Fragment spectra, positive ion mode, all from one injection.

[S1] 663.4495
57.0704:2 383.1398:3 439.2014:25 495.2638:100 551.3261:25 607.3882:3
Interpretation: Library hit: Tris(2,4-di-tert-butylphenyl)phosphate; C42H63O4P; [M+H]+; CC(C)(C)c1ccc(OP(=O)(Oc2ccc(C(C)(C)C)cc2C(C)(C)C)Oc2ccc(C(C)(C)C)cc2C(C)(C)C)c(C(C)(C)C)c1. Class: Organic phosphoric acids and derivatives. Elutes at 21.3 min.
Peak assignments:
- 383.1398 C22H24O4P+
- 439.2014 C26H32O4P+
- 495.2638 C30H40O4P+
- 551.3261 C34H48O4P+
- 607.3882 C38H56O4P+ loss of C4H8

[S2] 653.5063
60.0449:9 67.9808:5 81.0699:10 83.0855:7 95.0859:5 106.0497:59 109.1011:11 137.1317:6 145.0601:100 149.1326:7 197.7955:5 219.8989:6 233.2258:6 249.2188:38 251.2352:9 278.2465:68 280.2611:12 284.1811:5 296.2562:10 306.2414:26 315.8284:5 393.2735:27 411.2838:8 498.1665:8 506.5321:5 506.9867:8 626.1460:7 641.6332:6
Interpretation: Likely formula C37H68N2O7 ([M+H]+, ion C37H69N2O7+). Likely class: Carboxylic acids and derivatives. Elutes at 21.3 min.
Peak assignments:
- 60.0449 C2H6NO+
- 81.0699 C6H9+
- 83.0855 C6H11+
- 95.0859 C7H11+
- 106.0497 C3H8NO3+
- 109.1011 C8H13+
- 137.1317 C10H17+
- 145.0601 C5H9N2O3+
- 149.1326 C11H17+
- 233.2258 C17H29+
- 278.2465 C18H32NO+
- 306.2414 C19H32NO2+
- 393.2735 C22H37N2O4+
- 411.2838 C22H39N2O5+

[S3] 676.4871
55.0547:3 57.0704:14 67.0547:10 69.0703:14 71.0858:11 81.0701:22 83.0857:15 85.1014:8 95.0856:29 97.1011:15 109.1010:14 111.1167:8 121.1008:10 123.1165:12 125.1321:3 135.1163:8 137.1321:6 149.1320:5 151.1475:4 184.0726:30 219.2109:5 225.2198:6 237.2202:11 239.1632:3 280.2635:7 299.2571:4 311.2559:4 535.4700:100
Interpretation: Ion formula C36H71NO8P+; adduct and structure open. Likely class: Glycerophospholipids. Elutes at 21.3 min.
Peak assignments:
- 57.0704 C4H9+
- 67.0547 C5H7+
- 69.0703 C5H9+
- 71.0858 C5H11+
- 81.0701 C6H9+
- 83.0857 C6H11+
- 85.1014 C6H13+
- 95.0856 C7H11+
- 97.1011 C7H13+
- 109.1010 C8H13+
- 111.1167 C8H15+
- 121.1008 C9H13+
- 123.1165 C9H15+
- 135.1163 C10H15+
- 137.1321 C10H17+
- 149.1320 C11H17+
- 184.0726 C5H15NO4P+
- 219.2109 C16H27+
- 237.2202 C16H29O+
- 280.2635 C18H34NO+
- 299.2571 C18H35O3+
- 535.4700 C34H63O4+

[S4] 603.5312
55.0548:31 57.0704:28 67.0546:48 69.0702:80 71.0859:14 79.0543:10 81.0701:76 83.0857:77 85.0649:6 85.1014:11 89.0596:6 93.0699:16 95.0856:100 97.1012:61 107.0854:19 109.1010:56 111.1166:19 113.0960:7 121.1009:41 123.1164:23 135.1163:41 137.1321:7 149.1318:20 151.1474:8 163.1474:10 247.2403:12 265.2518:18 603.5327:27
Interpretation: Ion formula C39H71O4+; adduct and structure open. Likely class: Glycerolipids. Elutes at 21.3 min.
Peak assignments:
- 55.0548 C4H7+
- 57.0704 C4H9+
- 67.0546 C5H7+
- 69.0702 C5H9+
- 71.0859 C5H11+
- 79.0543 C6H7+
- 81.0701 C6H9+
- 83.0857 C6H11+
- 85.0649 C5H9O+
- 85.1014 C6H13+
- 93.0699 C7H9+
- 95.0856 C7H11+
- 97.1012 C7H13+
- 107.0854 C8H11+
- 109.1010 C8H13+
- 111.1166 C8H15+
- 113.0960 C7H13O+
- 121.1009 C9H13+
- 123.1164 C9H15+
- 135.1163 C10H15+
- 137.1321 C10H17+
- 149.1318 C11H17+
- 151.1474 C11H19+
- 163.1474 C12H19+
- 265.2518 C18H33O+
- 603.5327 precursor

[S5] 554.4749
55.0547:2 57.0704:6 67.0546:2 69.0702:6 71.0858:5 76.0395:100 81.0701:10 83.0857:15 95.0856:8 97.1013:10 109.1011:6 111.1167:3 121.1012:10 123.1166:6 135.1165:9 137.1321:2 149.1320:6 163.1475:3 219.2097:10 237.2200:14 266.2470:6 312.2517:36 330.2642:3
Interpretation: Ion formula C33H64NO5+; adduct and structure open. Likely class: Carboxylic acids and derivatives. Elutes at 21.4 min.
Peak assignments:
- 57.0704 C4H9+
- 69.0702 C5H9+
- 71.0858 C5H11+
- 76.0395 C2H6NO2+
- 81.0701 C6H9+
- 83.0857 C6H11+
- 95.0856 C7H11+
- 97.1013 C7H13+
- 109.1011 C8H13+
- 121.1012 C9H13+
- 123.1166 C9H15+
- 135.1165 C10H15+
- 149.1320 C11H17+
- 219.2097 C16H27+
- 266.2470 C17H32NO+
- 312.2517 C18H34NO3+

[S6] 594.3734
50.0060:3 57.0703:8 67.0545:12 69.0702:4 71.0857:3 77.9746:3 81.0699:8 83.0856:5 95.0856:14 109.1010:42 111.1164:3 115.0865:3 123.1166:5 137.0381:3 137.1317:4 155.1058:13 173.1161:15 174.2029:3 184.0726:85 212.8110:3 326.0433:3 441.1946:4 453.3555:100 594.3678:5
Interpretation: Ion formula C29H57NO9P+; adduct and structure open. Likely class: Glycerophospholipids. Elutes at 21.4 min.
Peak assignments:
- 57.0703 C4H9+
- 67.0545 C5H7+
- 81.0699 C6H9+
- 83.0856 C6H11+
- 95.0856 C7H11+
- 109.1010 C8H13+
- 123.1166 C9H15+
- 155.1058 C9H15O2+
- 173.1161 C9H17O3+
- 184.0726 C5H15NO4P+
- 453.3555 C27H49O5+

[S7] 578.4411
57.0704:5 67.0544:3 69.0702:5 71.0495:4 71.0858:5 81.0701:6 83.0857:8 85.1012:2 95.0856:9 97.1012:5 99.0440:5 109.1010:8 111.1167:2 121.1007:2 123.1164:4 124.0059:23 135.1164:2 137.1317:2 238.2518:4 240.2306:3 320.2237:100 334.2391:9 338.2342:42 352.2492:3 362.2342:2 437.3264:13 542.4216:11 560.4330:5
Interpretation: Likely formula C31H63NO6S ([M+H]+, ion C31H64NO6S+). Likely class: Fatty Acyls. Elutes at 21.4 min.
Peak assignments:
- 57.0704 C4H9+
- 69.0702 C5H9+
- 71.0495 C4H7O+
- 71.0858 C5H11+
- 81.0701 C6H9+
- 83.0857 C6H11+
- 95.0856 C7H11+
- 97.1012 C7H13+
- 99.0440 C5H7O2+
- 109.1010 C8H13+
- 124.0059 C2H6NO3S+
- 320.2237 C16H34NO3S+
- 338.2342 C16H36NO4S+
- 542.4216 C31H60NO4S+ loss of 2 H2O
- 560.4330 C31H62NO5S+ loss of H2O
Structure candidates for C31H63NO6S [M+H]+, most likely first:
- 0.12 CCCCCCCCCCCCCC(O)C(=O)NC(CS(=O)(=O)O)C(O)CCCCCCCCCCCCC
- 0.08 CC(C)CCCCCCCCCCC(O)C(=O)NC(CS(=O)(=O)O)C(O)CCCCCCCCCCC(C)C (in silico)
- 0.80 something else

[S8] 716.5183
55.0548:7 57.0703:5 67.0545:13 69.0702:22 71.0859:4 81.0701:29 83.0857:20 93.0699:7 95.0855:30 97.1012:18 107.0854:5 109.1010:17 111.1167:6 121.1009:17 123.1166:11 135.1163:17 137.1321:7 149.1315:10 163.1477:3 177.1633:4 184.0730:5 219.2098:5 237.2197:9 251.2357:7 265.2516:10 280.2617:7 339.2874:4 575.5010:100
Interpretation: Ion formula C39H75NO8P+; adduct and structure open. Likely class: Glycerophospholipids. Elutes at 21.4 min.
Peak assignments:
- 55.0548 C4H7+
- 57.0703 C4H9+
- 67.0545 C5H7+
- 69.0702 C5H9+
- 71.0859 C5H11+
- 81.0701 C6H9+
- 83.0857 C6H11+
- 93.0699 C7H9+
- 95.0855 C7H11+
- 97.1012 C7H13+
- 107.0854 C8H11+
- 109.1010 C8H13+
- 111.1167 C8H15+
- 121.1009 C9H13+
- 123.1166 C9H15+
- 135.1163 C10H15+
- 137.1321 C10H17+
- 149.1315 C11H17+
- 177.1633 C13H21+
- 184.0730 C5H15NO4P+
- 219.2098 C16H27+
- 251.2357 C17H31O+
- 265.2516 C18H33O+
- 575.5010 C37H67O4+

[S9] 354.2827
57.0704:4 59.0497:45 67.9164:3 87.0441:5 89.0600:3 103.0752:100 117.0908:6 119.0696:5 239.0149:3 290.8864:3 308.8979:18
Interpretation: Likely formula C17H36O6 ([M+NH4]+, ion C17H40NO6+). Likely class: Organooxygen compounds. Elutes at 21.4 min.
Peak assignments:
- 57.0704 C4H9+
- 59.0497 C3H7O+
- 87.0441 C4H7O2+
- 103.0752 C5H11O2+
- 117.0908 C6H13O2+
- 119.0696 C5H11O3+
Structure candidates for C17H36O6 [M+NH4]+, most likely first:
- 0.33 CCCCOCCOCCOCOCCOCCOCCCC
- 0.67 something else

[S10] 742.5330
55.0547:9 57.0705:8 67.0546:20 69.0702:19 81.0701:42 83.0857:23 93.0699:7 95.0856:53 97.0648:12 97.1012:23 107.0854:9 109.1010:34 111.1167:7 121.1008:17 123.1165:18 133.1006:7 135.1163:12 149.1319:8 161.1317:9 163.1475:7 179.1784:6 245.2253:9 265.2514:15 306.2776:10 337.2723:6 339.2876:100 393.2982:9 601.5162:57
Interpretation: Level 3: PE 36:3 | C41H76NO8P | [M+H]+. Only the total of carbons and double bonds is known. Elutes at 21.4 min.
Peak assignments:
- 55.0547 C4H7+
- 57.0705 C4H9+
- 67.0546 C5H7+
- 69.0702 C5H9+
- 81.0701 C6H9+
- 83.0857 C6H11+
- 93.0699 C7H9+
- 95.0856 C7H11+
- 97.0648 C6H9O+
- 97.1012 C7H13+
- 107.0854 C8H11+
- 109.1010 C8H13+
- 111.1167 C8H15+
- 121.1008 C9H13+
- 123.1165 C9H15+
- 133.1006 C10H13+
- 135.1163 C10H15+
- 149.1319 C11H17+
- 161.1317 C12H17+
- 163.1475 C12H19+
- 179.1784 C13H23+
- 245.2253 C18H29+
- 265.2514 C18H33O+
- 306.2776 C20H36NO+
- 337.2723 C21H37O3+
- 339.2876 C21H39O3+
- 393.2982 C24H41O4+
- 601.5162 C39H69O4+

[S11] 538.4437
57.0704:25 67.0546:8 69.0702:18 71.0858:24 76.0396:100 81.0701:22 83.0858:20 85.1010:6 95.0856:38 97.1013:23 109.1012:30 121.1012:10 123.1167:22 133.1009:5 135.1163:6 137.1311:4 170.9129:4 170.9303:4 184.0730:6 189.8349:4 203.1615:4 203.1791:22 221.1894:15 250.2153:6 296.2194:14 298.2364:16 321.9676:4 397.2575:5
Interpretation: Ion formula C32H60NO5+; adduct and structure open. Likely class: Carboxylic acids and derivatives. Elutes at 21.4 min.
Peak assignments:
- 57.0704 C4H9+
- 67.0546 C5H7+
- 69.0702 C5H9+
- 71.0858 C5H11+
- 76.0396 C2H6NO2+
- 81.0701 C6H9+
- 83.0858 C6H11+
- 85.1010 C6H13+
- 95.0856 C7H11+
- 97.1013 C7H13+
- 109.1012 C8H13+
- 121.1012 C9H13+
- 123.1167 C9H15+
- 133.1009 C10H13+
- 135.1163 C10H15+
- 203.1791 C15H23+
- 221.1894 C15H25O+
- 250.2153 C16H28NO+
- 298.2364 C17H32NO3+

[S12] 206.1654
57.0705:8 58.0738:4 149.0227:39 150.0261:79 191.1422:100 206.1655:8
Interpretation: No annotation. Elutes at 21.4 min.

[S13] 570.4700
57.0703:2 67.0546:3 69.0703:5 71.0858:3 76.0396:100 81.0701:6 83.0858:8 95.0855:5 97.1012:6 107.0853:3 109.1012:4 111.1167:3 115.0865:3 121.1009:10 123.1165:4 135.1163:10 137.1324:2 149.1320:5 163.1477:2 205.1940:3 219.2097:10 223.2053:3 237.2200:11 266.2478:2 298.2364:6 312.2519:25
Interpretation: Best ion formula, uncertain: C33H64NO6+. Likely class: Carboxylic acids and derivatives. Elutes at 21.4 min.
Peak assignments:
- 69.0703 C5H9+
- 76.0396 C2H6NO2+
- 81.0701 C6H9+
- 83.0858 C6H11+
- 95.0855 C7H11+
- 97.1012 C7H13+
- 109.1012 C8H13+
- 121.1009 C9H13+
- 123.1165 C9H15+
- 135.1163 C10H15+
- 149.1320 C11H17+
- 219.2097 C16H27+
- 237.2200 C16H29O+
- 298.2364 C17H32NO3+
- 312.2519 C18H34NO3+

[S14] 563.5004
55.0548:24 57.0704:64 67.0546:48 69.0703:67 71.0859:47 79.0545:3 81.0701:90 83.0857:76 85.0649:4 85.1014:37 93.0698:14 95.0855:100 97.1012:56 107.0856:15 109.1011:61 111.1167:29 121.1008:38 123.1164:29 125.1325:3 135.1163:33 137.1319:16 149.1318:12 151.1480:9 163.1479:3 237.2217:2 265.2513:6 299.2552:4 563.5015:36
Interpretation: Ion formula C36H67O4+; adduct and structure open. Likely class: Glycerolipids. Elutes at 21.4 min.
Peak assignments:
- 55.0548 C4H7+
- 57.0704 C4H9+
- 67.0546 C5H7+
- 69.0703 C5H9+
- 71.0859 C5H11+
- 81.0701 C6H9+
- 83.0857 C6H11+
- 85.1014 C6H13+
- 93.0698 C7H9+
- 95.0855 C7H11+
- 97.1012 C7H13+
- 107.0856 C8H11+
- 109.1011 C8H13+
- 111.1167 C8H15+
- 121.1008 C9H13+
- 123.1164 C9H15+
- 135.1163 C10H15+
- 137.1319 C10H17+
- 149.1318 C11H17+
- 151.1480 C11H19+
- 265.2513 C18H33O+
- 563.5015 precursor

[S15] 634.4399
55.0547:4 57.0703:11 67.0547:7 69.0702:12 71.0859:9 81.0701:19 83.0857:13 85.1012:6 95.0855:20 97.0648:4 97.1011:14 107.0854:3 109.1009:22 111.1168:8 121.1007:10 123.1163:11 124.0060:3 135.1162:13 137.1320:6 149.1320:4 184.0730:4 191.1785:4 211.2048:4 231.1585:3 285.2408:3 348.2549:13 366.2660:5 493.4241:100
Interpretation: Level 3: PE 28:1 | C33H64NO8P | [M+H]+. Only the total of carbons and double bonds is known. Elutes at 21.4 min.
Peak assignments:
- 57.0703 C4H9+
- 67.0547 C5H7+
- 69.0702 C5H9+
- 71.0859 C5H11+
- 81.0701 C6H9+
- 83.0857 C6H11+
- 85.1012 C6H13+
- 95.0855 C7H11+
- 97.0648 C6H9O+
- 97.1011 C7H13+
- 109.1009 C8H13+
- 111.1168 C8H15+
- 121.1007 C9H13+
- 123.1163 C9H15+
- 135.1162 C10H15+
- 137.1320 C10H17+
- 493.4241 C31H57O4+

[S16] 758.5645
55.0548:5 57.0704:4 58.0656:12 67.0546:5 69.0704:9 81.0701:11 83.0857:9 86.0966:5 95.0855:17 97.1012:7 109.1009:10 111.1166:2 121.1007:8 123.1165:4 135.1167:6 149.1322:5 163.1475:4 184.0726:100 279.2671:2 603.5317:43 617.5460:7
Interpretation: Ion formula C42H81NO8P+; adduct and structure open. Likely class: Glycerophospholipids. Elutes at 21.5 min.
Peak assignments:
- 55.0548 C4H7+
- 58.0656 C3H8N+
- 67.0546 C5H7+
- 69.0704 C5H9+
- 81.0701 C6H9+
- 83.0857 C6H11+
- 86.0966 C5H12N+
- 95.0855 C7H11+
- 97.1012 C7H13+
- 109.1009 C8H13+
- 121.1007 C9H13+
- 135.1167 C10H15+
- 149.1322 C11H17+
- 184.0726 C5H15NO4P+
- 603.5317 C39H71O4+

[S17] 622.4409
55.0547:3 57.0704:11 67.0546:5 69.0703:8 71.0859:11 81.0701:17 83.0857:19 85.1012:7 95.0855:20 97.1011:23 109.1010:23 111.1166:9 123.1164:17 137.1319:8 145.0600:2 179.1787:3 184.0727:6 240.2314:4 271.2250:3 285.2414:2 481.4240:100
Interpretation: Ion formula C32H65NO8P+; adduct and structure open. Likely class: Glycerophospholipids. Elutes at 21.5 min.
Peak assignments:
- 57.0704 C4H9+
- 67.0546 C5H7+
- 69.0703 C5H9+
- 71.0859 C5H11+
- 81.0701 C6H9+
- 83.0857 C6H11+
- 85.1012 C6H13+
- 95.0855 C7H11+
- 97.1011 C7H13+
- 109.1010 C8H13+
- 111.1166 C8H15+
- 123.1164 C9H15+
- 137.1319 C10H17+
- 184.0727 C5H15NO4P+
- 481.4240 C30H57O4+

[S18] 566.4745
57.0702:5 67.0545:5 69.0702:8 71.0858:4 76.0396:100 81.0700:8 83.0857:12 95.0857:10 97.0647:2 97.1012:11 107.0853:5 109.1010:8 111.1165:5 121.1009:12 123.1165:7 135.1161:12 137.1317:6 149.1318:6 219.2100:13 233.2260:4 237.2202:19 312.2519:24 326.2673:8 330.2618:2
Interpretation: Ion formula C34H64NO5+; adduct and structure open. Likely class: Carboxylic acids and derivatives. Elutes at 21.5 min.
Peak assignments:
- 57.0702 C4H9+
- 67.0545 C5H7+
- 69.0702 C5H9+
- 71.0858 C5H11+
- 76.0396 C2H6NO2+
- 81.0700 C6H9+
- 83.0857 C6H11+
- 95.0857 C7H11+
- 97.1012 C7H13+
- 107.0853 C8H11+
- 109.1010 C8H13+
- 111.1165 C8H15+
- 121.1009 C9H13+
- 123.1165 C9H15+
- 135.1161 C10H15+
- 137.1317 C10H17+
- 149.1318 C11H17+
- 219.2100 C16H27+
- 237.2202 C16H29O+
- 312.2519 C18H34NO3+
- 326.2673 C19H36NO3+

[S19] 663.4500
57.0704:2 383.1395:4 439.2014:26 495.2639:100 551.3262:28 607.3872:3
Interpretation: [M+H]+, C42H63O4P, CC(C)(C)c1ccc(OP(=O)(Oc2ccc(C(C)(C)C)cc2C(C)(C)C)Oc2ccc(C(C)(C)C)cc2C(C)(C)C)c(C(C)(C)C)c1, Tris(2,4-di-tert-butylphenyl)phosphate [level 2]. Belongs to Organic acids and derivatives / Organic phosphoric acids and derivatives. Elutes at 21.5 min.
Peak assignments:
- 383.1395 C22H24O4P+
- 439.2014 C26H32O4P+
- 495.2639 C30H40O4P+
- 551.3262 C34H48O4P+

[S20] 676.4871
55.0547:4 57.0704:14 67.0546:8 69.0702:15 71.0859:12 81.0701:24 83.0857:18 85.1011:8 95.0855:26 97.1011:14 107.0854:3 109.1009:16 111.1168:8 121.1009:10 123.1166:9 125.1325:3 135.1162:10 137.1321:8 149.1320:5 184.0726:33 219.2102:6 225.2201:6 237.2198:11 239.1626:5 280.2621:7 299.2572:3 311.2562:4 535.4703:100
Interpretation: Ion formula C36H71NO8P+; adduct and structure open. Likely class: Glycerophospholipids. Elutes at 21.5 min.
Peak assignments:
- 57.0704 C4H9+
- 67.0546 C5H7+
- 69.0702 C5H9+
- 71.0859 C5H11+
- 81.0701 C6H9+
- 83.0857 C6H11+
- 85.1011 C6H13+
- 95.0855 C7H11+
- 97.1011 C7H13+
- 109.1009 C8H13+
- 111.1168 C8H15+
- 121.1009 C9H13+
- 123.1166 C9H15+
- 135.1162 C10H15+
- 137.1321 C10H17+
- 149.1320 C11H17+
- 184.0726 C5H15NO4P+
- 219.2102 C16H27+
- 225.2201 C15H29O+
- 280.2621 C18H34NO+
- 535.4703 C34H63O4+

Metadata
Sample origin: Vibrio lentus
Mass spectrometer: Q Exactive Plus
Preparation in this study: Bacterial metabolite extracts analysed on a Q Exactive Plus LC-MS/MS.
Setting: Wadden Sea isolate
Material: bacterial metabolite extract
Dataset: microbeMASST submission MPI Bremen
Repository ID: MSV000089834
